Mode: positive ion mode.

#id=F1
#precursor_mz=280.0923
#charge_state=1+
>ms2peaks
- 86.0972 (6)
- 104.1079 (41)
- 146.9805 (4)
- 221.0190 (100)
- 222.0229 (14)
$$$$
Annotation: C8H20NO6P, seen as [M+Na]+; assigned to Glycero-3-phosphocholine, C[N+](C)(C)CCOP(=O)([O-])OCC(O)CO. Class: Glycerophospholipids. RT 0.3 min.
Structure candidates for C8H20NO6P [M+Na]+, most likely first: Glycero-3-phosphocholine, C[N+](C)(C)CCOP(=O)([O-])OCC(O)CO (96%) | not listed (4%)
Peak formulas, by exact mass: 221.0190 C5H11NaO6P+ (*CCOP(=O)([O-])OCC(O)CO) | 104.1079 C5H14NO+ choline | 86.0972 C5H12N+ (C3H8NaO6P lost)

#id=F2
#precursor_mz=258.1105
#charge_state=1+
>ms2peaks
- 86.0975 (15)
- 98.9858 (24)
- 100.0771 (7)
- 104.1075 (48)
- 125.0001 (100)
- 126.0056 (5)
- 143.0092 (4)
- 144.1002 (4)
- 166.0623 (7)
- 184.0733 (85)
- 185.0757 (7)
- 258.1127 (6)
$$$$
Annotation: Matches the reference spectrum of Glycero-3-phosphocholine. Formula C8H20NO6P, ion [M+H]+, structure C[N+](C)(C)CCOP(=O)([O-])OCC(O)CO. (Glycerophospholipids). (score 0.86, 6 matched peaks). RT 0.3 min.
Peak formulas, by exact mass: 258.1127 C8H21NO6P+ precursor | 184.0733 C5H15NO4P+ phosphocholine head group | 166.0623 C5H13NO3P+ (*P(=O)([O-])OCC[N+](C)(C)C) | 125.0001 C2H6O4P+ (C6H15NO2 lost) | 104.1075 C5H14NO+ choline | 98.9858 H4O4P+ (C8H17NO2 lost) | 86.0975 C5H12N+ (C3H9O6P lost)

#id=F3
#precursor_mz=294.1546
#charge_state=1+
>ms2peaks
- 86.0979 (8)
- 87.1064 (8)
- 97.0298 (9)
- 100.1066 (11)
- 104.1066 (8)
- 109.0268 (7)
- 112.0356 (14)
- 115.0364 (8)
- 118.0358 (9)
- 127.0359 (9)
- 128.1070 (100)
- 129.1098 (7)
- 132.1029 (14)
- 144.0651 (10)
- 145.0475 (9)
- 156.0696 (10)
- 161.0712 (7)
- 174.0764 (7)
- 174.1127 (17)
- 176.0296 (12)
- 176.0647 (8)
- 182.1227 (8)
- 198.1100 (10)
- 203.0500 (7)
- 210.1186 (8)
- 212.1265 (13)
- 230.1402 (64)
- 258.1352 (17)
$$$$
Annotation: Ion C12H24NO7+, likely [M+H]+ of C12H23NO7; structure open. RT 0.4 min.
Structure candidates for C12H23NO7 [M+H]+, most likely first: CC(C)CC(NC(C=O)C(O)C(O)C(O)CO)C(=O)O (15%) | CCC(C)C(NC(C=O)C(O)C(O)C(O)CO)C(=O)O (in silico) (5%) | not listed (80%)
Peak formulas, by exact mass: 258.1352 C12H20NO5+ (2 H2O lost) | 230.1402 C11H20NO4+ (CH2O2 + H2O lost) | 174.1127 C8H16NO3+ (C4H8O4 lost) | 174.0764 C7H12NO4+ (C5H12O3 lost) | 144.0651 C6H10NO3+ (C6H14O4 lost) | 132.1029 C6H14NO2+ (C6H10O5 lost) | 128.1070 C7H14NO+ (C5H10O6 lost) | 104.1066 C5H14NO+ (C7H10O6 lost) | 97.0298 C5H5O2+ (C7H19NO5 lost) | 86.0979 C5H12N+

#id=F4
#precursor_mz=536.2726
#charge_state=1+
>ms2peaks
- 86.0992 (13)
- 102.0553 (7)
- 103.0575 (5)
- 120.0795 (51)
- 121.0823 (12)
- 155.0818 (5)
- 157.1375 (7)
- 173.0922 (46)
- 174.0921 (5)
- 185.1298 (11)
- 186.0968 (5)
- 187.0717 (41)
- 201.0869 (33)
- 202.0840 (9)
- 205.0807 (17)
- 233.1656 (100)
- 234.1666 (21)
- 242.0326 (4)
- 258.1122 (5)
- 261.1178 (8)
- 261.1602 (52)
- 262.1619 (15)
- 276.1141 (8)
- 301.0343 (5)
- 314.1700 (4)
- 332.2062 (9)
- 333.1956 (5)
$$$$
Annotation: Ion C25H38N5O8+, likely [M+H]+ of C25H37N5O8; structure open. Class: Polypeptides. RT 2.7 min.
Peak formulas, by exact mass: 261.1602 C15H21N2O2+ | 261.1178 C9H17N4O5+ | 258.1122 C15H16NO3+ | 233.1656 C14H21N2O+ | 201.0869 C8H13N2O4+ | 187.0717 C7H11N2O4+ | 185.1298 C9H17N2O2+ | 174.0921 C11H12NO+ | 173.0922 C7H13N2O3+ | 155.0818 C7H11N2O2+ | 102.0553 C4H8NO2+

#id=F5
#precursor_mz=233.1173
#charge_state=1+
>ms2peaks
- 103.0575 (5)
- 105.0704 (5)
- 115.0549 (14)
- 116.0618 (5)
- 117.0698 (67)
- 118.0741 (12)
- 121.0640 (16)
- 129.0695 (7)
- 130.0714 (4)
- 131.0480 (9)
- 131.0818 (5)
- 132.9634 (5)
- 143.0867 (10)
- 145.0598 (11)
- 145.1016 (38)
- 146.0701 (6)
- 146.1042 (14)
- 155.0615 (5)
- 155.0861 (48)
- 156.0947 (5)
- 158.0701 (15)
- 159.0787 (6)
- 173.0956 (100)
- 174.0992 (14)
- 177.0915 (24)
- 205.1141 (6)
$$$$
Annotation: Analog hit: Ibuprofen carboxy acid | CC(Cc1ccc(C(C)C(=O)O)cc1)C(=O)O | [M+H-H2O]+ | delta +14.0157 | +CH2. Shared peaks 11, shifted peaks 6. That gives C14H17O3+. The scaffold is a hypothesis. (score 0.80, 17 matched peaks). RT 4.8 min.
Peak formulas, by exact mass: 177.0915 C11H13O2+ (C3H4O lost) | 173.0956 C12H13O+ (C2H4O2 lost) | 155.0861 C12H11+ (C2H6O3 lost) | 145.1016 C11H13+ (C3H4O3 lost) | 143.0867 C11H11+ (C3H6O3 lost) | 129.0695 C10H9+ (C4H8O3 lost) | 121.0640 C8H9O+ (C6H8O2 lost) | 117.0698 C9H9+ (C5H8O3 lost) | 115.0549 C9H7+ (C5H10O3 lost) | 105.0704 C8H9+ (C6H8O3 lost)

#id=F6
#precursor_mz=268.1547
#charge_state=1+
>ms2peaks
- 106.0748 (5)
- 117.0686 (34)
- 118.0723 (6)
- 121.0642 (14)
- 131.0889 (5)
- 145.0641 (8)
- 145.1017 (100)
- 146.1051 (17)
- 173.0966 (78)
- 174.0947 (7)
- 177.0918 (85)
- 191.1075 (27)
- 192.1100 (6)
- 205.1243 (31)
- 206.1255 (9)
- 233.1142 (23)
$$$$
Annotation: Ion C14H22NO4+, likely [M+NH4]+ of C14H18O4; structure open. RT 4.8 min.
Structure candidates for C14H18O4 [M+NH4]+, most likely first: COC(=O)C(C)c1ccc(CC(C)C(=O)O)cc1 (in silico) (20%) | not listed (80%)
Peak formulas, by exact mass: 205.1243 C13H17O2+ (CH5NO2 lost) | 191.1075 C12H15O2+ (C2H7NO2 lost) | 177.0918 C11H13O2+ (C3H9NO2 lost) | 173.0966 C12H13O+ (C2H9NO3 lost) | 145.1017 C11H13+ (C3H9NO4 lost) | 145.0641 C10H9O+ (C4H13NO3 lost) | 121.0642 C8H9O+ (C6H13NO3 lost)

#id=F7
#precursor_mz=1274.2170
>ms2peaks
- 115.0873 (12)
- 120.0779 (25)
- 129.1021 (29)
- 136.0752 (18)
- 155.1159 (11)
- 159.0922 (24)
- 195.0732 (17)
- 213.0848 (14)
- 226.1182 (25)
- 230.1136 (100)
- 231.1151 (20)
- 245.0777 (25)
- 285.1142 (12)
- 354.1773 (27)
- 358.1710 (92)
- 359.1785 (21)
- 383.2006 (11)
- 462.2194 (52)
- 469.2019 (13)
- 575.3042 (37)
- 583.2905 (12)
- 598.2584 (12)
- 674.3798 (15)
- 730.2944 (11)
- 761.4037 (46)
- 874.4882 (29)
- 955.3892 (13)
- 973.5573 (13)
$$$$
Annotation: Unknown. RT 5.3 min.

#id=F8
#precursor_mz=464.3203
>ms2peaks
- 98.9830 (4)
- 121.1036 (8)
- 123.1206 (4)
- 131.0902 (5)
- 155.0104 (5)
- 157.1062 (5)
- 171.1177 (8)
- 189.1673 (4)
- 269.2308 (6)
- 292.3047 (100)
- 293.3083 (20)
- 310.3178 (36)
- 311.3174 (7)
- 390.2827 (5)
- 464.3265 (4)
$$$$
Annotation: No confident match or formula. RT 6.8 min.

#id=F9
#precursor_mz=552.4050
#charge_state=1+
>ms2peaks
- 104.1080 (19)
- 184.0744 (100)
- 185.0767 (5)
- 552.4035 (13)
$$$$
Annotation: [M+H]+ of LPC 20:0, C28H58NO7P (rule-based lipid annotation). RT 8.0 min.
Peak formulas, by exact mass: 552.4035 C28H59NO7P+ precursor | 184.0744 C5H15NO4P+ | 104.1080 C5H14NO+

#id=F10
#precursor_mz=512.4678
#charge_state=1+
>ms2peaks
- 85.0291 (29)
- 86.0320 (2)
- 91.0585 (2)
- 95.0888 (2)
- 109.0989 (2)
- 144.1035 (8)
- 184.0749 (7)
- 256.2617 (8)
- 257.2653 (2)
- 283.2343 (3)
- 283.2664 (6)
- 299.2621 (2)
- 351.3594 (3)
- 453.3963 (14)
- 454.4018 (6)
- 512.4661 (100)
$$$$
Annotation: CAR 24:0, C31H61NO4, [M+H]+; acylcarnitine by its class-specific fragments. RT 8.9 min.
Peak formulas, by exact mass: 512.4661 C31H62NO4+ precursor | 453.3963 C28H53O4+ (C3H9N lost) | 144.1035 C7H14NO2+ | 85.0291 C4H5O2+

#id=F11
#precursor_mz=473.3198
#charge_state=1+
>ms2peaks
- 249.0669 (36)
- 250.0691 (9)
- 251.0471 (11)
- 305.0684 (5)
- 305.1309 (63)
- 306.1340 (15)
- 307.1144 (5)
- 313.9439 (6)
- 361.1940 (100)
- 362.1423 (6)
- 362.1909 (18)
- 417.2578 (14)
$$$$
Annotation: Ion C29H46O3P+, likely [M+H]+ of C29H45O3P; structure open. Class: Benzene and substituted derivatives. RT 9.0 min.
Structure candidates for C29H45O3P [M+H]+, most likely first: CC(C)(C)c1ccc(OP(C)(=O)Oc2ccc(C(C)(C)C)cc2C(C)(C)C)c(C(C)(C)C)c1 (25%) | bis(2,4-ditert-butylphenyl) methyl phosphite, COP(Oc1ccc(C(C)(C)C)cc1C(C)(C)C)Oc1ccc(C(C)(C)C)cc1C(C)(C)C (14%) | Cc1cc(C(C)(C)C)c(OP(O)Oc2ccc(C(C)(C)C)cc2C(C)(C)C)c(C(C)(C)C)c1 (11%) | not listed (50%)
Peak formulas, by exact mass: 417.2578 C25H38O3P+ (C4H8 lost) | 361.1940 C21H30O3P+ (C8H16 lost) | 305.1309 C17H22O3P+ (C12H24 lost) | 249.0669 C13H14O3P+

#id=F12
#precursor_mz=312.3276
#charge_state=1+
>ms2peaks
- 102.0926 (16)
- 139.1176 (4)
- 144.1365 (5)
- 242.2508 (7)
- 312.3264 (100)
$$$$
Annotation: Ion C20H42NO+, likely [M+H]+ of C20H41NO; structure open. RT 9.1 min.
Structure candidates for C20H41NO [M+H]+, most likely first: N-pentadecylpentanamide, CCCCCCCCCCCCCCCNC(=O)CCCC (22%) | amylamine-C15:0, CCCCCCCCCCCCCCC(=O)NCCCCC (6%) | not listed (72%)
Peak formulas, by exact mass: 312.3264 C20H42NO+ precursor | 102.0926 C5H12NO+

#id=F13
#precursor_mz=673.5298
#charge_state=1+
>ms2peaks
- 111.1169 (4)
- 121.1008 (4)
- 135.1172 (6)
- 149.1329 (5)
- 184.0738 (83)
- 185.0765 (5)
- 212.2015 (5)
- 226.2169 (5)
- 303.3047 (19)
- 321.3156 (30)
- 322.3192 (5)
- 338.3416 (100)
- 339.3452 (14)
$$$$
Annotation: [M+H]+ of SM 32:2;O2, C37H73N2O6P (rule-based lipid annotation). RT 9.1 min.
Peak formulas, by exact mass: 338.3416 C22H44NO+ | 321.3156 C22H41O+ | 303.3047 C22H39+ | 226.2169 C14H28NO+ | 212.2015 C13H26NO+ | 184.0738 C5H15NO4P+ | 149.1329 C11H17+ | 135.1172 C10H15+ | 121.1008 C9H13+ | 111.1169 C8H15+

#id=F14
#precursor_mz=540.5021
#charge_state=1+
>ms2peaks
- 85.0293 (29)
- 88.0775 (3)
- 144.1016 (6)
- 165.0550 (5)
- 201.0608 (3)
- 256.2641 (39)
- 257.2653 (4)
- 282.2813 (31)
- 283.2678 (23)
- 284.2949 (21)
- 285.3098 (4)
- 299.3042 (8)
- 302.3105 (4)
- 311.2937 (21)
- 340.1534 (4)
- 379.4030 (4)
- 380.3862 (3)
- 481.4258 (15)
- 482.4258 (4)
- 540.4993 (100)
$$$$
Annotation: [M+H]+ of CAR 26:0, C33H65NO4 (rule-based lipid annotation). RT 9.4 min.
Peak formulas, by exact mass: 540.4993 C33H66NO4+ precursor | 482.4258 C29H56NO4+ (C4H10 lost) | 481.4258 C30H57O4+ (C3H9N lost) | 311.2937 C20H39O2+ | 284.2949 C18H38NO+ | 282.2813 C18H36NO+ | 256.2641 C16H34NO+ | 144.1016 C7H14NO2+ | 85.0293 C4H5O2+

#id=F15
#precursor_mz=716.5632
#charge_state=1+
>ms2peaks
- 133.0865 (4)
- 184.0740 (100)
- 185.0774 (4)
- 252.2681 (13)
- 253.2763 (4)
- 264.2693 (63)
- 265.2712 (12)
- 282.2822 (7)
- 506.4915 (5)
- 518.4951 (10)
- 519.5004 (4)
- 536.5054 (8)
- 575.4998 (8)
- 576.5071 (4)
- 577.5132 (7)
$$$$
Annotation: Lipid: PC O-32:2 (C40H78NO7P, [M+H]+). RT 9.5 min.
Peak formulas, by exact mass: 536.5054 C34H66NO3+ (C6H13O4P lost) | 518.4951 C34H64NO2+ (C6H15O5P lost) | 506.4915 C33H64NO2+ | 282.2822 C18H36NO+ | 264.2693 C18H34N+ | 252.2681 C17H34N+ | 184.0740 C5H15NO4P+

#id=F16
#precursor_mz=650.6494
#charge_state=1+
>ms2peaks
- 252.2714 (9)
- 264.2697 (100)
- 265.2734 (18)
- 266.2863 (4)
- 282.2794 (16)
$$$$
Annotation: Tentative: Cer 18:1;O2/24:0 (C42H83NO3, [M+H]+). Compound class: ceramide. RT 9.8 min.
Peak formulas, by exact mass: 282.2794 C18H36NO+ | 264.2697 C18H34N+ | 252.2714 C17H34N+

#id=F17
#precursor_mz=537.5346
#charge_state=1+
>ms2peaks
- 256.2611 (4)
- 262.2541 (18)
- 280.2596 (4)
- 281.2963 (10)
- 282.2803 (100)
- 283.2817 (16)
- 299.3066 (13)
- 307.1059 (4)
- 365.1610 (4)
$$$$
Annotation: Ion C34H69N2O2+, likely [M+H]+ of C34H68N2O2; structure open. RT 10.1 min.
Structure candidates for C34H68N2O2 [M+H]+, most likely first: N-[2-(hexadecanoylamino)ethyl]hexadecanamide, CCCCCCCCCCCCCCCC(=O)NCCNC(=O)CCCCCCCCCCCCCCC (45%) | 2-hexyl-N-[2-(2-hexyldecanoylamino)ethyl]decanamide, CCCCCCCCC(CCCCCC)C(=O)NCCNC(=O)C(CCCCCC)CCCCCCCC (4%) | not listed (51%)
Peak formulas, by exact mass: 299.3066 C18H39N2O+ | 282.2803 C18H36NO+ | 281.2963 C18H37N2+ | 262.2541 C18H32N+

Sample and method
Organism or sample type: Homo sapiens
Acquired on: maXis
Material: plasma
Data set: S aureus infection biomarkers
Repository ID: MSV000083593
